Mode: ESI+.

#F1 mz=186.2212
186.2203:100[precursor] 138.9796:2 131.0462:2 130.1591:38[C8H20N+] 130.1312:2 108.9662:2 104.0602:2 84.9607:3 74.0963:16[C4H12N+] 57.0701:47[C4H9+] 55.0559:2 41.0389:11[C3H5+]
ID: Ion formula C12H28N+; adduct and structure open. Likely class: Organonitrogen compounds.

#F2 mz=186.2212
186.2210:100[precursor] 141.8628:3 130.1586:56[C8H20N+] 128.1403:6 125.9583:2 109.9622:3 86.0977:6 74.0971:48[C4H12N+] 70.9814:3 67.9595:4 57.0701:37[C4H9+] 51.9390:4 41.0391:20[C3H5+]
ID: Ion formula C12H28N+; adduct and structure open. Likely class: Organonitrogen compounds.

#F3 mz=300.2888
282.2779:100[C18H36NO+] 264.2668:12[C18H34N+] 252.2698:15 199.1122:9 169.9507:9 164.8704:28 87.9813:8 83.0844:11[C6H11+] 82.0626:8 81.0708:15 79.0533:11[C6H7+] 69.0693:15[C5H9+] 67.0540:14[C5H7+] 56.0485:10[C3H6N+]
ID: Ion formula C18H38NO2+; adduct and structure open.

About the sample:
Organism: Homo sapiens
Mass spectrometer: 6545 Q-TOF LC/MS
Data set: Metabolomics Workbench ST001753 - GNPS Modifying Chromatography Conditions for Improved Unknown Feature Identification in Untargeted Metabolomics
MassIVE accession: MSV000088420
